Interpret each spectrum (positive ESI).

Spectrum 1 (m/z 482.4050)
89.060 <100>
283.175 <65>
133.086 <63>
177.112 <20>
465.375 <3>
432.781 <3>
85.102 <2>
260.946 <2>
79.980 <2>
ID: C25H56NO7+; most likely C25H52O7 as [M+NH4]+. No structure assigned. Class: Organooxygen compounds. Estimated probability 0.93. Eluted at 5.6 min.
Peak assignments: 283.175 C12H27O7+
Chance of each structure for C25H52O7 [M+NH4]+: CCCCCCCCCCCCCOCCOCCOCCOCCOCCOCCO, p=28%; CCCCCCCCCCCC(C)OCCOCCOCCOCCOCCOCCO (in silico), p=6%; something else, p=66%

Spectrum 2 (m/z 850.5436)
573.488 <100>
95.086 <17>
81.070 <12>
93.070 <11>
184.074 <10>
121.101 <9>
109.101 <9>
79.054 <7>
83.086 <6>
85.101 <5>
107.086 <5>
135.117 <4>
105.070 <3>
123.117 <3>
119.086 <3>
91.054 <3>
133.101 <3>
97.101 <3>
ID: [M+NH4]+ of PI 34:3, C43H77O13P (rule-based lipid annotation). Eluted at 5.4 min.
Peak assignments: 79.054 C6H7+; 81.070 C6H9+; 83.086 C6H11+; 85.101 C6H13+; 93.070 C7H9+; 95.086 C7H11+; 107.086 C8H11+; 109.101 C8H13+; 121.101 C9H13+; 135.117 C10H15+; 573.488 C37H65O4+

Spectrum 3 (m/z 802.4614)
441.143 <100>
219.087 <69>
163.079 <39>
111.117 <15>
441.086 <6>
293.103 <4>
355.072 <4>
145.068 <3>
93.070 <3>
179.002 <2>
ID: Unknown. Eluted at 7.3 min.

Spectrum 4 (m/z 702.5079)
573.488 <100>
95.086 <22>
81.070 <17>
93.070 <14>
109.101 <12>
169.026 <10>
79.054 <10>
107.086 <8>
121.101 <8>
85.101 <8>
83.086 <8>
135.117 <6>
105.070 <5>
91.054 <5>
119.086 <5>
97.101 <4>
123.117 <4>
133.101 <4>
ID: Ion formula C38H73NO8P+; adduct and structure open. Class: Glycerophospholipids. Estimated probability 0.99. Eluted at 6.6 min.
Peak assignments: 79.054 C6H7+; 81.070 C6H9+; 83.086 C6H11+; 85.101 C6H13+; 91.054 C7H7+; 93.070 C7H9+; 95.086 C7H11+; 97.101 C7H13+; 105.070 C8H9+; 107.086 C8H11+; 109.101 C8H13+; 119.086 C9H11+; 121.101 C9H13+; 123.117 C9H15+; 133.101 C10H13+; 135.117 C10H15+; 169.026 C4H10O5P+; 573.488 C37H65O4+

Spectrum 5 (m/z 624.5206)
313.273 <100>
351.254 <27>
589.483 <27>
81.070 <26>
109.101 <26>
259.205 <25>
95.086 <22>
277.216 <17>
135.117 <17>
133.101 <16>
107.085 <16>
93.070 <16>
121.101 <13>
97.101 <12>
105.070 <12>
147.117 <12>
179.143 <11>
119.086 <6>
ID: C37H70NO6+; most likely C37H66O6 as [M+NH4]+. No structure assigned. Class: Glycerolipids. Estimated probability 0.99. Eluted at 6.7 min.
Peak assignments: 81.070 C6H9+; 93.070 C7H9+; 95.086 C7H11+; 97.101 C7H13+; 105.070 C8H9+; 107.085 C8H11+; 109.101 C8H13+; 119.086 C9H11+; 121.101 C9H13+; 133.101 C10H13+; 135.117 C10H15+; 147.117 C11H15+; 179.143 C12H19O+; 259.205 C18H27O+; 277.216 C18H29O2+; 313.273 C19H37O3+; 351.254 C21H35O4+; 589.483 C37H65O5+

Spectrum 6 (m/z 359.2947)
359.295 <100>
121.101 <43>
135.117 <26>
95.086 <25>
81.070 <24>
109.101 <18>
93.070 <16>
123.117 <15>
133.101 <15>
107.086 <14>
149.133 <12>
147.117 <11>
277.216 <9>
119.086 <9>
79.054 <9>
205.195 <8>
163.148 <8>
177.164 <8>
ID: Ion formula C24H39O2+; adduct and structure open. Class: Steroids and steroid derivatives. Estimated probability 1.00. Eluted at 5.6 min.
Peak assignments: 79.054 C6H7+; 81.070 C6H9+; 93.070 C7H9+; 95.086 C7H11+; 107.086 C8H11+; 109.101 C8H13+; 119.086 C9H11+; 121.101 C9H13+; 123.117 C9H15+; 133.101 C10H13+; 135.117 C10H15+; 147.117 C11H15+; 149.133 C11H17+; 163.148 C12H19+; 177.164 C13H21+; 205.195 C15H25+; 277.216 C18H29O2+; 359.295 C24H39O2+ precursor

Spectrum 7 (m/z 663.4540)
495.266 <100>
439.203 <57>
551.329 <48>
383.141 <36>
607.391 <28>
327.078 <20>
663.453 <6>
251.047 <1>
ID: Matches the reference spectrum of Tris(2,4-di-tert-butylphenyl)phosphate. Formula C42H63O4P, ion [M+H]+, structure CC(C)(C)c1ccc(OP(=O)(Oc2ccc(C(C)(C)C)cc2C(C)(C)C)Oc2ccc(C(C)(C)C)cc2C(C)(C)C)c(C(C)(C)C)c1. Stereochemistry is not determined. Class: Organic acids and derivatives / Organic phosphoric acids and derivatives. Eluted at 7.6 min.
Peak assignments: 383.141 C22H24O4P+; 439.203 C26H32O4P+; 495.266 C30H40O4P+; 551.329 C34H48O4P+; 607.391 C38H56O4P+; 663.453 C42H64O4P+ precursor

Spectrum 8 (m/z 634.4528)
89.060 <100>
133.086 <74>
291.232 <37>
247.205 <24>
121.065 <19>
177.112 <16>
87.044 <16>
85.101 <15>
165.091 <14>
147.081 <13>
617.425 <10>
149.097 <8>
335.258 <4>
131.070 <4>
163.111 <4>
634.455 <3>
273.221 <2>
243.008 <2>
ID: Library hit: Nonoxynol-9; C33H60O10; [M+NH4]+; CCCCCCCCCc1ccc(OCCOCCOCCOCCOCCOCCOCCOCCOCCO)cc1. Class: Benzenoids > Phenol ethers. Eluted at 5.4 min.
Peak assignments: 85.101 C6H13+ (*CCCCCC); 87.044 C4H7O2+; 89.060 C4H9O2+ (*CCOCCO); 121.065 C8H9O+; 131.070 C6H11O3+; 133.086 C6H13O3+ (*CCOCCOCCO); 147.081 C10H11O+; 149.097 C10H13O+; 163.111 C11H15O+; 165.091 C10H13O2+; 177.112 C8H17O4+ (*CCOCCOCCOCCO); 247.205 C17H27O+ (*CCOc1ccc(CCCCCCCCC)cc1); 273.221 C19H29O+; 291.232 C19H31O2+ (*CCOCCOc1ccc(CCCCCCCCC)cc1); 335.258 C21H35O3+ (*CCOCCOCCOc1ccc(CCCCCCCCC)cc1); 617.425 C33H61O10+; 634.455 C33H64NO10+ precursor

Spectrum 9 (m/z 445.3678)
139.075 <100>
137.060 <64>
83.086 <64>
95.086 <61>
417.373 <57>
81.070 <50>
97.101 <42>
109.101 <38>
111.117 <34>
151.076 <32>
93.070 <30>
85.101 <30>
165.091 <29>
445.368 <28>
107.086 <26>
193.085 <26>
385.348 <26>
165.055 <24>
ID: Ion formula C29H49O3+; adduct and structure open. Estimated probability 0.98. Eluted at 7.0 min.
Peak assignments: 81.070 C6H9+; 83.086 C6H11+; 85.101 C6H13+; 93.070 C7H9+; 95.086 C7H11+; 97.101 C7H13+; 107.086 C8H11+; 109.101 C8H13+; 111.117 C8H15+; 137.060 C8H9O2+; 139.075 C8H11O2+; 151.076 C9H11O2+; 165.055 C9H9O3+; 165.091 C10H13O2+; 193.085 C11H13O3+; 385.348 C27H45O+; 417.373 C28H49O2+; 445.368 C29H49O3+ precursor

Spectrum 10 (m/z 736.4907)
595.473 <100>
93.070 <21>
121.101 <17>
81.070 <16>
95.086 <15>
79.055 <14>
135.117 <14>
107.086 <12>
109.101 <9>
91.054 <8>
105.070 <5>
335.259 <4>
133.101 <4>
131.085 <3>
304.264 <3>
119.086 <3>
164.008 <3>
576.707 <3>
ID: phosphatidylethanolamine; PE 36:6; C41H70NO8P; [M+H]+. Eluted at 6.0 min.
Peak assignments: 79.055 C6H7+; 81.070 C6H9+; 91.054 C7H7+; 93.070 C7H9+; 95.086 C7H11+; 105.070 C8H9+; 107.086 C8H11+; 109.101 C8H13+; 121.101 C9H13+; 135.117 C10H15+; 335.259 C21H35O3+; 595.473 C39H63O4+

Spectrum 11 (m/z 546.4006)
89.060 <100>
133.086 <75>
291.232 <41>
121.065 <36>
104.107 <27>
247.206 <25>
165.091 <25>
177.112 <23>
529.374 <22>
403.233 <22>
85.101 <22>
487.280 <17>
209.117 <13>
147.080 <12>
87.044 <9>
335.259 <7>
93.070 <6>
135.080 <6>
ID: Ion formula C29H56NO8+; adduct and structure open. Class: Benzene and substituted derivatives. Estimated probability 1.00. Eluted at 5.4 min.
Peak assignments: 85.101 C6H13+; 87.044 C4H7O2+; 93.070 C7H9+; 121.065 C8H9O+; 135.080 C9H11O+; 147.080 C10H11O+; 165.091 C10H13O2+; 209.117 C12H17O3+; 247.206 C17H27O+; 291.232 C19H31O2+; 403.233 C20H35O8+; 529.374 C29H53O8+

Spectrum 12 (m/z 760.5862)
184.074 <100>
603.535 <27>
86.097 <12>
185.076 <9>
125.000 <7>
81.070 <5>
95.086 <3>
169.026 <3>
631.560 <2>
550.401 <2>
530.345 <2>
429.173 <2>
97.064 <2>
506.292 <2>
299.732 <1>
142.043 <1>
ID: PC 34:1, C42H82NO8P, [M+H]+; phosphatidylcholine by its class-specific fragments. Eluted at 7.2 min.
Peak assignments: 81.070 C6H9+; 86.097 C5H12N+; 125.000 C2H6O4P+; 184.074 C5H15NO4P+; 603.535 C39H71O4+

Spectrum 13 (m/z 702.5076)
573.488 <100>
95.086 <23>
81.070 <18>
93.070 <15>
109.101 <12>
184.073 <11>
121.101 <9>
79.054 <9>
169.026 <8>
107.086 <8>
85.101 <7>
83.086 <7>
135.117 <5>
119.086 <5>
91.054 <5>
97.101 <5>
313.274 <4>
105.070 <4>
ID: Ion formula C38H73NO8P+; adduct and structure open. Class: Glycerophospholipids. Estimated probability 0.99. Eluted at 5.6 min.
Peak assignments: 79.054 C6H7+; 81.070 C6H9+; 83.086 C6H11+; 85.101 C6H13+; 91.054 C7H7+; 93.070 C7H9+; 95.086 C7H11+; 97.101 C7H13+; 107.086 C8H11+; 109.101 C8H13+; 119.086 C9H11+; 121.101 C9H13+; 135.117 C10H15+; 169.026 C4H10O5P+; 184.073 C5H15NO4P+; 313.274 C19H37O3+; 573.488 C37H65O4+

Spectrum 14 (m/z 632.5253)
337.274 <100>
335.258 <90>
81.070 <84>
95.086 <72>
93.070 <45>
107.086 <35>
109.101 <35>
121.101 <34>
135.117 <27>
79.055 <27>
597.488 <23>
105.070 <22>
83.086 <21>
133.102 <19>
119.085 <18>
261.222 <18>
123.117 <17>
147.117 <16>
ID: Fragments are those of a diacylglycerol. Mass fits DG 18:2_18:3, C39H66O5, as [M+NH4]+. Eluted at 6.9 min.
Peak assignments: 79.055 C6H7+; 81.070 C6H9+; 83.086 C6H11+; 93.070 C7H9+; 95.086 C7H11+; 105.070 C8H9+; 107.086 C8H11+; 109.101 C8H13+; 119.085 C9H11+; 121.101 C9H13+; 123.117 C9H15+; 133.102 C10H13+; 135.117 C10H15+; 147.117 C11H15+; 261.222 C18H29O+; 335.258 C21H35O3+; 337.274 C21H37O3+; 597.488 C39H65O4+

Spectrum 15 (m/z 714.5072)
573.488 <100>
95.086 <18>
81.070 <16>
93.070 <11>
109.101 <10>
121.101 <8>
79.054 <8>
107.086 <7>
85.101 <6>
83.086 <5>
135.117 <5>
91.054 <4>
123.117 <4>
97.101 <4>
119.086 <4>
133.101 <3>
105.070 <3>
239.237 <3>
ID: phosphatidylethanolamine; PE 34:3; C39H72NO8P; [M+H]+. Sum composition; the individual chains are not resolved. Eluted at 5.4 min.
Peak assignments: 79.054 C6H7+; 81.070 C6H9+; 83.086 C6H11+; 85.101 C6H13+; 91.054 C7H7+; 93.070 C7H9+; 95.086 C7H11+; 107.086 C8H11+; 109.101 C8H13+; 121.101 C9H13+; 135.117 C10H15+; 573.488 C37H65O4+

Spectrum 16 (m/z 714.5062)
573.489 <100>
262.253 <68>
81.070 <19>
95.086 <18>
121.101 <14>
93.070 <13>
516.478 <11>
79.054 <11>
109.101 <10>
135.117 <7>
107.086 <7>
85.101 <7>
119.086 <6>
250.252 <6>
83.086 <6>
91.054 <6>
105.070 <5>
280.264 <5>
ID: Level 3: PE 34:3 | C39H72NO8P | [M+H]+. Only the total of carbons and double bonds is known. Eluted at 6.2 min.
Peak assignments: 79.054 C6H7+; 81.070 C6H9+; 83.086 C6H11+; 85.101 C6H13+; 91.054 C7H7+; 93.070 C7H9+; 95.086 C7H11+; 105.070 C8H9+; 107.086 C8H11+; 109.101 C8H13+; 119.086 C9H11+; 121.101 C9H13+; 135.117 C10H15+; 250.252 C17H32N+; 262.253 C18H32N+; 280.264 C18H34NO+; 516.478 C34H62NO2+; 573.489 C37H65O4+

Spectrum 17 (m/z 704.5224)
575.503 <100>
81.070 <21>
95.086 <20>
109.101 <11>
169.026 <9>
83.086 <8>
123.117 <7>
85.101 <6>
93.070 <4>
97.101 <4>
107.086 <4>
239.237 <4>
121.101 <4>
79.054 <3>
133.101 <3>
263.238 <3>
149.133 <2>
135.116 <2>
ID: Ion formula C38H75NO8P+; adduct and structure open. Class: Glycerophospholipids. Estimated probability 1.00. Eluted at 7.4 min.
Peak assignments: 81.070 C6H9+; 83.086 C6H11+; 85.101 C6H13+; 93.070 C7H9+; 95.086 C7H11+; 97.101 C7H13+; 107.086 C8H11+; 109.101 C8H13+; 123.117 C9H15+; 169.026 C4H10O5P+; 575.503 C37H67O4+

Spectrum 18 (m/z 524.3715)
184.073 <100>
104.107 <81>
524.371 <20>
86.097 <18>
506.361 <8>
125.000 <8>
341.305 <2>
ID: LPC 18:0, C26H54NO7P, [M+H]+; lysophosphatidylcholine by its class-specific fragments. The spectrum gives chain length, not branching or attachment site. Eluted at 5.4 min.
Peak assignments: 86.097 C5H12N+; 104.107 C5H14NO+; 125.000 C2H6O4P+; 184.073 C5H15NO4P+; 506.361 C26H53NO6P+; 524.371 C26H55NO7P+ precursor

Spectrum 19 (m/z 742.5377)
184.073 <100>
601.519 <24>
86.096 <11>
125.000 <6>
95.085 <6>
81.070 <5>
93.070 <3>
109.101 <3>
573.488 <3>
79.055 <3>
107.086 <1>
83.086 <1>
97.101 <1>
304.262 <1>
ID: Ion formula C41H77NO8P+; adduct and structure open. Class: Glycerophospholipids. Estimated probability 1.00. Eluted at 5.3 min.
Peak assignments: 81.070 C6H9+; 86.096 C5H12N+; 95.085 C7H11+; 125.000 C2H6O4P+; 184.073 C5H15NO4P+; 601.519 C39H69O4+

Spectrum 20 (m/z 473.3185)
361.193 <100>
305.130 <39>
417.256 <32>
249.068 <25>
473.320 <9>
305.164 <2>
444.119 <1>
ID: C29H46O3P+; most likely C29H45O3P as [M+H]+. No structure assigned. Class: Benzene and substituted derivatives. Estimated probability 0.92. Eluted at 6.0 min.
Peak assignments: 249.068 C13H14O3P+; 305.130 C17H22O3P+; 361.193 C21H30O3P+; 417.256 C25H38O3P+; 473.320 C29H46O3P+ precursor
Chance of each structure for C29H45O3P [M+H]+: CC(C)(C)c1ccc(OP(C)(=O)Oc2ccc(C(C)(C)C)cc2C(C)(C)C)c(C(C)(C)C)c1, p=25%; bis(2,4-ditert-butylphenyl) methyl phosphite, COP(Oc1ccc(C(C)(C)C)cc1C(C)(C)C)Oc1ccc(C(C)(C)C)cc1C(C)(C)C, p=14%; Cc1cc(C(C)(C)C)c(OP(O)Oc2ccc(C(C)(C)C)cc2C(C)(C)C)c(C(C)(C)C)c1, p=11%; something else, p=50%

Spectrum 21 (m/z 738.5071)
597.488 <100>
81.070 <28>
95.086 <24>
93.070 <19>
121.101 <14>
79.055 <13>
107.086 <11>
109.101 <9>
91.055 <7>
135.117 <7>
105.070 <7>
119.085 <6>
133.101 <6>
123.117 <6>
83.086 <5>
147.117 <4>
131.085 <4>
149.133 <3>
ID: Fragments are those of a phosphatidylethanolamine. Mass fits PE 36:5, C41H72NO8P, as [M+H]+. Eluted at 5.6 min.
Peak assignments: 79.055 C6H7+; 81.070 C6H9+; 83.086 C6H11+; 91.055 C7H7+; 93.070 C7H9+; 95.086 C7H11+; 105.070 C8H9+; 107.086 C8H11+; 109.101 C8H13+; 119.085 C9H11+; 121.101 C9H13+; 123.117 C9H15+; 133.101 C10H13+; 135.117 C10H15+; 147.117 C11H15+; 597.488 C39H65O4+

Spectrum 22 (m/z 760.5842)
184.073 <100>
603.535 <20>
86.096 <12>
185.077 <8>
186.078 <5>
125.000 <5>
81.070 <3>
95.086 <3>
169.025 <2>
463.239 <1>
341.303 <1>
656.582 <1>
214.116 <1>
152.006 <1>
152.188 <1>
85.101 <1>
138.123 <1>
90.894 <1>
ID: phosphatidylcholine; PC 34:1; C42H82NO8P; [M+H]+. Eluted at 6.6 min.
Peak assignments: 86.096 C5H12N+; 125.000 C2H6O4P+; 184.073 C5H15NO4P+; 603.535 C39H71O4+

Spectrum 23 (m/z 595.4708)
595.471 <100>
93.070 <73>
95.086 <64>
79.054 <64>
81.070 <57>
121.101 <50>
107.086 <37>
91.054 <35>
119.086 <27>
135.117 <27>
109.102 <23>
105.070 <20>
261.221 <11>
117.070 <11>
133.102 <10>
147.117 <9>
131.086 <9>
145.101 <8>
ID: Ion formula C39H63O4+; adduct and structure open. Class: Glycerolipids. Estimated probability 1.00. Eluted at 6.2 min.
Peak assignments: 79.054 C6H7+; 81.070 C6H9+; 91.054 C7H7+; 93.070 C7H9+; 95.086 C7H11+; 105.070 C8H9+; 107.086 C8H11+; 109.102 C8H13+; 117.070 C9H9+; 119.086 C9H11+; 121.101 C9H13+; 131.086 C10H11+; 133.102 C10H13+; 135.117 C10H15+; 145.101 C11H13+; 147.117 C11H15+; 261.221 C18H29O+; 595.471 C39H63O4+ precursor

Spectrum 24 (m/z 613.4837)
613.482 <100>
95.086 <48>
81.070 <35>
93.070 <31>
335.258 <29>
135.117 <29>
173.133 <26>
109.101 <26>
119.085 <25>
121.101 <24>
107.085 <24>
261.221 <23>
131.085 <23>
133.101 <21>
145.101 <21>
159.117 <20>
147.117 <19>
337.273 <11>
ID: C39H65O5+; most likely C39H64O5 as [M+H]+. No structure assigned. Class: Glycerolipids. Estimated probability 0.94. Eluted at 6.1 min.
Peak assignments: 81.070 C6H9+; 93.070 C7H9+; 95.086 C7H11+; 107.085 C8H11+; 109.101 C8H13+; 119.085 C9H11+; 121.101 C9H13+; 131.085 C10H11+; 133.101 C10H13+; 135.117 C10H15+; 145.101 C11H13+; 147.117 C11H15+; 159.117 C12H15+; 173.133 C13H17+; 261.221 C18H29O+; 335.258 C21H35O3+; 337.273 C21H37O3+; 613.482 C39H65O5+ precursor

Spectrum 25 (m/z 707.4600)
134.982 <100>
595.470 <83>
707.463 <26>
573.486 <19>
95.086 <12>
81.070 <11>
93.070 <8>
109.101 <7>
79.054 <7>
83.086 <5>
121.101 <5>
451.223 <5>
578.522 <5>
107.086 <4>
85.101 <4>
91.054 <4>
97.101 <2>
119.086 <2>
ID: C38H69NaO8P+; most likely C38H69O8P as [M+Na]+. No structure assigned. Class: Glycerophospholipids. Estimated probability 0.94. Eluted at 7.0 min.
Peak assignments: 79.054 C6H7+; 81.070 C6H9+; 83.086 C6H11+; 85.101 C6H13+; 93.070 C7H9+; 95.086 C7H11+; 107.086 C8H11+; 109.101 C8H13+; 121.101 C9H13+; 134.982 CH5NaO4P+; 451.223 C22H37NaO6P+; 707.463 C38H69NaO8P+ precursor
Chance of each structure for C38H69O8P [M+Na]+: CCC=CCC=CCC=CCCCCCCCC(=O)OC(COC(=O)CCCCCCCCCCCCCCC)COP(=O)(O)OC, p=30%; CCC=CCC=CCC=CCCCCCCCC(=O)OCC(COP(=O)(O)OC)OC(=O)CCCCCCCCCCCCCCC (in silico), p=4%; CCCCC=CCC=CCCCCCCCC(=O)OC(COC(=O)CCCCCCCC=CCCCCCCC)COP(=O)(O)OC, p=3%; something else, p=63%

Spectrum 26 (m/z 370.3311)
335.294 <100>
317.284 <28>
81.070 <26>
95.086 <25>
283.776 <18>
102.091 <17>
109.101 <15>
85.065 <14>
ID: C22H44NO3+; most likely C22H40O3 as [M+NH4]+. No structure assigned. Estimated probability 0.93. Eluted at 5.7 min.
Peak assignments: 81.070 C6H9+; 85.065 C5H9O+; 95.086 C7H11+; 109.101 C8H13+; 317.284 C22H37O+; 335.294 C22H39O2+
Chance of each structure for C22H40O3 [M+NH4]+: oxacyclotricosane-2,23-dione, O=C1CCCCCCCCCCCCCCCCCCCCC(=O)O1, p=12%; 7-[(1R,2S)-2-decyl-5-oxocyclopentyl]heptanoic acid, CCCCCCCCCCC1CCC(=O)C1CCCCCCC(=O)O, p=3%; 7-pentadecyl-2,6-dioxabicyclo[3.3.1]nonan-3-one, CCCCCCCCCCCCCCCC1CC2CC(CC(=O)O2)O1, p=3%; something else, p=82%

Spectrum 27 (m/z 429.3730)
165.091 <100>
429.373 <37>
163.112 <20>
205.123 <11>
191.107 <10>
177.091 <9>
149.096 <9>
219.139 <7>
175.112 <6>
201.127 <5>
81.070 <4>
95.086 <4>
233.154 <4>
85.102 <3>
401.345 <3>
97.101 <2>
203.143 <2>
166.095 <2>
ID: Ion formula C29H49O2+; adduct and structure open. Class: Prenol lipids. Estimated probability 0.99. Eluted at 6.6 min.
Peak assignments: 81.070 C6H9+; 149.096 C10H13O+; 163.112 C11H15O+; 165.091 C10H13O2+; 175.112 C12H15O+; 177.091 C11H13O2+; 191.107 C12H15O2+; 201.127 C14H17O+; 205.123 C13H17O2+; 219.139 C14H19O2+; 429.373 C29H49O2+ precursor
Chance of each structure: Cc1c(C)c2c(c(C)c1O)C=CC(C)(CCCC(C)CCCC(C)CCCC(C)C)O2 as [M+H]+, p=12%; Tocopherylquinone, CC1=C(C)C(=O)C(CCC(C)(O)CCCC(C)CCCC(C)CCCC(C)C)=C(C)C1=O as [M+H-H2O]+, p=9%; Cc1c(C)c2c(c(C)c1O)CCC(C)(CCCC(C)CCCC(C)CCCC(C)(C)O)O2 as [M+H-H2O]+, p=4%; 13-hydroxy-alpha-tocopherol, Cc1c(C)c2c(c(C)c1O)CCC(C)(CCCC(C)CCCC(C)CCCC(C)CO)O2 as [M+H-H2O]+, p=3%; something else, p=72%

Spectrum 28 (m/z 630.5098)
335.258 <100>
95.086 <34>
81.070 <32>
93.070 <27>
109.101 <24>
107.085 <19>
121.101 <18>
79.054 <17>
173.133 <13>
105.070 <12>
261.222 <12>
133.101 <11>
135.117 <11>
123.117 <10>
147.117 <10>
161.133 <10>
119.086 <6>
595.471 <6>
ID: diacylglycerol; DG 18:3_18:3; C39H64O5; [M+NH4]+. Double-bond positions are not determined. Eluted at 6.6 min.
Peak assignments: 79.054 C6H7+; 81.070 C6H9+; 93.070 C7H9+; 95.086 C7H11+; 105.070 C8H9+; 107.085 C8H11+; 109.101 C8H13+; 119.086 C9H11+; 121.101 C9H13+; 123.117 C9H15+; 133.101 C10H13+; 135.117 C10H15+; 147.117 C11H15+; 161.133 C12H17+; 173.133 C13H17+; 261.222 C18H29O+; 335.258 C21H35O3+; 595.471 C39H63O4+

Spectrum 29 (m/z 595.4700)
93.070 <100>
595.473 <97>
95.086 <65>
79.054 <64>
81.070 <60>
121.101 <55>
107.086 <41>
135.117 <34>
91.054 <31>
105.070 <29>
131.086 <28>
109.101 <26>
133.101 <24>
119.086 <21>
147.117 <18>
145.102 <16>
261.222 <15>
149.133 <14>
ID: Ion formula C39H63O4+; adduct and structure open. Class: Glycerolipids. Estimated probability 1.00. Eluted at 7.7 min.
Peak assignments: 79.054 C6H7+; 81.070 C6H9+; 91.054 C7H7+; 93.070 C7H9+; 95.086 C7H11+; 105.070 C8H9+; 107.086 C8H11+; 109.101 C8H13+; 119.086 C9H11+; 121.101 C9H13+; 131.086 C10H11+; 133.101 C10H13+; 135.117 C10H15+; 145.102 C11H13+; 147.117 C11H15+; 149.133 C11H17+; 261.222 C18H29O+; 595.473 C39H63O4+ precursor

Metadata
Sample origin: Cucumis melo
Instrument: Q Exactive
Study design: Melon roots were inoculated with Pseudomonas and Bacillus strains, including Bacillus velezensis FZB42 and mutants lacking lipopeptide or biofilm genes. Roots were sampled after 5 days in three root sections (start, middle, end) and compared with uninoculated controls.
Material: root, start section
Treatment: uninoculated control
Time: 5 days
Study: bacterized roots
Keywords: Bacterized melon roots
